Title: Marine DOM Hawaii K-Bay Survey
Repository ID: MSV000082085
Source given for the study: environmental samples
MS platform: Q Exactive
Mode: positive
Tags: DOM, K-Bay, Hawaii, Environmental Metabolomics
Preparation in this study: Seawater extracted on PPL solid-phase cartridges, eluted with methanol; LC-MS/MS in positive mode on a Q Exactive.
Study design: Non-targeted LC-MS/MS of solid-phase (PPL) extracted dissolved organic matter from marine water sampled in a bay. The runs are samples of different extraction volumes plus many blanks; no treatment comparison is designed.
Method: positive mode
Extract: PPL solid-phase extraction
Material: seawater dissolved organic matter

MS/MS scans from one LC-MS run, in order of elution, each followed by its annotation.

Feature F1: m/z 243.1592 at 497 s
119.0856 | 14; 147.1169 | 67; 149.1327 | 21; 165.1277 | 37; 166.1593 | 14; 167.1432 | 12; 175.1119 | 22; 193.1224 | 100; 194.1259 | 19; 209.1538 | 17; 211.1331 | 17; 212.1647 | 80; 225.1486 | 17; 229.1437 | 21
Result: C13H23O4+; most likely C13H22O4 as [M+H]+. No structure assigned. (p = 0.94).
Assigned peaks: 119.0856 = C9H11+ (loss of C4H12O4); 147.1169 = C11H15+ (loss of C2H8O4); 149.1327 = C11H17+ (loss of C2H6O4); 165.1277 = C11H17O+ (loss of C2H6O3); 167.1432 = C11H19O+ (loss of C2H4O3); 175.1119 = C12H15O+ (loss of CH8O3); 193.1224 = C12H17O2+ (loss of CH6O2); 211.1331 = C12H19O3+ (loss of CH4O); 225.1486 = C13H21O3+ (loss of H2O); 229.1437 = C12H21O4+ (loss of CH2)

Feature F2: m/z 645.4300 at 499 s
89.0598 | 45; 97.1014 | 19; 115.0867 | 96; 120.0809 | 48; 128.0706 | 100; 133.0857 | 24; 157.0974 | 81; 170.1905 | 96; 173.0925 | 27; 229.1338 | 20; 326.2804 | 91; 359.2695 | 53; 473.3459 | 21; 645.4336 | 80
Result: C34H57N6O6+; most likely C34H56N6O6 as [M+H]+. No structure assigned. Class: Carboxylic acids and derivatives. (p = 0.97).
Assigned peaks: 97.1014 = C7H13+; 115.0867 = C5H11N2O+; 120.0809 = C8H10N+; 128.0706 = C6H10NO2+; 157.0974 = C7H13N2O2+; 170.1905 = C11H24N+; 173.0925 = C7H13N2O3+; 229.1338 = C14H17N2O+; 326.2804 = C18H36N3O2+; 359.2695 = C22H35N2O2+; 473.3459 = C22H45N6O5+ (loss of C12H12O); 645.4336 = precursor

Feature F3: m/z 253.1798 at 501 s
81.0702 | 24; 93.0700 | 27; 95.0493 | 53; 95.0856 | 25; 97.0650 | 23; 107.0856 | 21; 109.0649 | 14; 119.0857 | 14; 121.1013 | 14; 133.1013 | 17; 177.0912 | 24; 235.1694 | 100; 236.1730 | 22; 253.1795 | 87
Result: Composition C15H25O3+; not identified further. (p = 1.00).
Assigned peaks: 81.0702 = C6H9+ (loss of C9H16O3); 93.0700 = C7H9+ (loss of C8H16O3); 95.0493 = C6H7O+ (loss of C9H18O2); 95.0856 = C7H11+ (loss of C8H14O3); 97.0650 = C6H9O+ (loss of C9H16O2); 107.0856 = C8H11+ (loss of C7H14O3); 109.0649 = C7H9O+ (loss of C8H16O2); 119.0857 = C9H11+ (loss of C6H14O3); 121.1013 = C9H13+ (loss of C6H12O3); 133.1013 = C10H13+ (loss of C5H12O3); 235.1694 = C15H23O2+ (loss of H2O); 253.1795 = precursor

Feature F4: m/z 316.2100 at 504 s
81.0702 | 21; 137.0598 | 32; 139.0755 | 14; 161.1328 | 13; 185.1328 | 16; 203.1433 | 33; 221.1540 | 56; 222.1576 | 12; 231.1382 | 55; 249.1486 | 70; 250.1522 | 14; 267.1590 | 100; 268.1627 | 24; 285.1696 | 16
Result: C16H30NO5+; most likely C16H26O5 as [M+NH4]+. No structure assigned. (p = 0.96).
Assigned peaks: 81.0702 = C6H9+; 137.0598 = C8H9O2+ (loss of C8H21NO3); 139.0755 = C8H11O2+ (loss of C8H19NO3); 161.1328 = C12H17+ (loss of C4H13NO5); 185.1328 = C14H17+ (loss of C2H13NO5); 203.1433 = C14H19O+ (loss of C2H11NO4); 221.1540 = C14H21O2+ (loss of C2H9NO3); 231.1382 = C15H19O2+ (loss of CH11NO3); 249.1486 = C15H21O3+ (loss of CH9NO2); 267.1590 = C15H23O4+ (loss of CH7NO); 285.1696 = C15H25O5+ (loss of CH5N)

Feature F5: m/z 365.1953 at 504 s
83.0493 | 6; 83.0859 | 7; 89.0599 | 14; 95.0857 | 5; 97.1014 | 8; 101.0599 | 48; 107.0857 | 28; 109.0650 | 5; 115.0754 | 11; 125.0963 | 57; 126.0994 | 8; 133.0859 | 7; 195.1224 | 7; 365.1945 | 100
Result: C20H29O6+; most likely C20H28O6 as [M+H]+. No structure assigned. (p = 0.83).
Assigned peaks: 83.0493 = C5H7O+; 83.0859 = C6H11+; 89.0599 = C4H9O2+; 95.0857 = C7H11+; 97.1014 = C7H13+; 101.0599 = C5H9O2+; 107.0857 = C8H11+; 109.0650 = C7H9O+; 115.0754 = C6H11O2+; 125.0963 = C8H13O+; 133.0859 = C6H13O3+; 195.1224 = C8H19O5+ (loss of C12H10O); 365.1945 = precursor

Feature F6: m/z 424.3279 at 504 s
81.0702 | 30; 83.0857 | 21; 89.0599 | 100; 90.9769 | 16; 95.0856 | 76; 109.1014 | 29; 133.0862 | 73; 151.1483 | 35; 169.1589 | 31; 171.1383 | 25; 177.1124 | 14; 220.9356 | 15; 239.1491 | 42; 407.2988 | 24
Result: C21H46NO7+; most likely C21H42O7 as [M+NH4]+. No structure assigned. (p = 0.96).
Assigned peaks: 81.0702 = C6H9+; 83.0857 = C6H11+; 89.0599 = C4H9O2+; 95.0856 = C7H11+; 109.1014 = C8H13+; 133.0862 = C6H13O3+; 151.1483 = C11H19+; 169.1589 = C11H21O+; 171.1383 = C10H19O2+; 177.1124 = C8H17O4+; 239.1491 = C10H23O6+ (loss of C11H23NO); 407.2988 = C21H43O7+ (loss of NH3)

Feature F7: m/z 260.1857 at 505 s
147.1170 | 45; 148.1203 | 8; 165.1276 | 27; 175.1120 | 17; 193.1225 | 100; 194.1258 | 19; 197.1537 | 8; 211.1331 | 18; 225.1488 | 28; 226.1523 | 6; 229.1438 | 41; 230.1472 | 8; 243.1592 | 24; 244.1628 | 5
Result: Composition C13H26NO4+; not identified further. (p = 1.00).
Assigned peaks: 147.1170 = C11H15+ (loss of C2H11NO4); 165.1276 = C11H17O+ (loss of C2H9NO3); 175.1120 = C12H15O+ (loss of CH11NO3); 193.1225 = C12H17O2+ (loss of CH9NO2); 197.1537 = C12H21O2+ (loss of CH5NO2); 211.1331 = C12H19O3+ (loss of CH7NO); 225.1488 = C13H21O3+ (loss of H2O + NH3); 229.1438 = C12H21O4+ (loss of CH5N); 243.1592 = C13H23O4+ (loss of NH3)

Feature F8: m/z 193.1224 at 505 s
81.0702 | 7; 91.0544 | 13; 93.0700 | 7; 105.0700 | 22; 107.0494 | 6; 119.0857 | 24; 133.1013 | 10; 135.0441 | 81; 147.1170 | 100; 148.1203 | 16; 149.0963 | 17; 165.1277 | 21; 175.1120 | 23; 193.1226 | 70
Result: Composition C12H17O2+; not identified further. (p = 1.00) Co-elutes with F7, which gives this ion as a fragment: possibly formed in the source.
Assigned peaks: 81.0702 = C6H9+ (loss of C6H8O2); 91.0544 = C7H7+ (loss of C5H10O2); 93.0700 = C7H9+ (loss of C5H8O2); 105.0700 = C8H9+ (loss of C4H8O2); 107.0494 = C7H7O+ (loss of C5H10O); 119.0857 = C9H11+ (loss of C3H6O2); 133.1013 = C10H13+ (loss of C2H4O2); 135.0441 = C8H7O2+ (loss of C4H10); 147.1170 = C11H15+ (loss of CH2O2); 149.0963 = C10H13O+ (loss of C2H4O); 165.1277 = C11H17O+ (loss of CO); 175.1120 = C12H15O+ (loss of H2O); 193.1226 = precursor

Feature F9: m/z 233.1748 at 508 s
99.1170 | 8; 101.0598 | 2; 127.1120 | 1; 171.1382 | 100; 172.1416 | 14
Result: C12H25O4+; most likely C12H24O4 as [M+H]+. No structure assigned. Class: Fatty Acyls. (p = 0.99).
Chance of each structure for C12H24O4 [M+H]+: 2-(2-hydroxyethoxy)ethyl octanoate, CCCCCCCC(=O)OCCOCCO 0.25; 2-(2-hydroxyethoxy)ethyl 2-ethylhexanoate, CCCCC(CC)C(=O)OCCOCCO 0.10; CCCC(CCC)C(=O)OCCOCCO (in silico) 0.04; not listed 0.61
Assigned peaks: 99.1170 = C7H15+ (loss of C5H10O4); 171.1382 = C10H19O2+ (loss of C2H6O2)

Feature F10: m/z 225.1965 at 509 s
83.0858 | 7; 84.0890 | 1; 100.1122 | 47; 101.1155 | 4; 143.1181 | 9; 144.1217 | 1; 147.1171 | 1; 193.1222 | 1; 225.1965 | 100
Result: Dicyclohexylurea, O=C(NC1CCCCC1)NC1CCCCC1; C13H24N2O, [M+H]+. No standard was run. (p = 0.98).
Chance of each structure for C13H24N2O [M+H]+: Dicyclohexylurea, O=C(NC1CCCCC1)NC1CCCCC1 0.98; not listed 0.02
Assigned peaks: 83.0858 = C6H11+ from *C1CCCCC1; 100.1122 = C6H14N+ from *NC1CCCCC1; 143.1181 = C7H15N2O+ from *NC(=O)NC1CCCCC1; 225.1965 = precursor

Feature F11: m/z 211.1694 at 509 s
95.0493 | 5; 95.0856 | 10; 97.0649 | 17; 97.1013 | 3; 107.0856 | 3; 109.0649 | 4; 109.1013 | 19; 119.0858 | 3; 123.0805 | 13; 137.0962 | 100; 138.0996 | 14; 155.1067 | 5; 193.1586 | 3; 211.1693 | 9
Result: Composition C13H23O2+; not identified further. (p = 1.00).
Assigned peaks: 95.0493 = C6H7O+ (loss of C7H16O); 95.0856 = C7H11+ (loss of C6H12O2); 97.0649 = C6H9O+ (loss of C7H14O); 109.0649 = C7H9O+ (loss of C6H14O); 109.1013 = C8H13+ (loss of C5H10O2); 123.0805 = C8H11O+ (loss of C5H12O); 137.0962 = C9H13O+ (loss of C4H10O); 155.1067 = C9H15O2+ (loss of C4H8); 211.1693 = precursor

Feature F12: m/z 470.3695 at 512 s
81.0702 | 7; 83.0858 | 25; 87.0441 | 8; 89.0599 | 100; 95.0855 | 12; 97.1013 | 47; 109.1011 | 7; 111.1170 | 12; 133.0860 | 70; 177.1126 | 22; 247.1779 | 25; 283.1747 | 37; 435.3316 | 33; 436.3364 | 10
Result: Composition C23H52NO8+; not identified further. (p = 0.99).
Assigned peaks: 81.0702 = C6H9+; 83.0858 = C6H11+; 87.0441 = C4H7O2+; 89.0599 = C4H9O2+; 95.0855 = C7H11+; 97.1013 = C7H13+; 109.1011 = C8H13+; 111.1170 = C8H15+; 133.0860 = C6H13O3+; 177.1126 = C8H17O4+; 283.1747 = C12H27O7+ (loss of C11H25NO); 435.3316 = C23H47O7+ (loss of H2O + NH3)
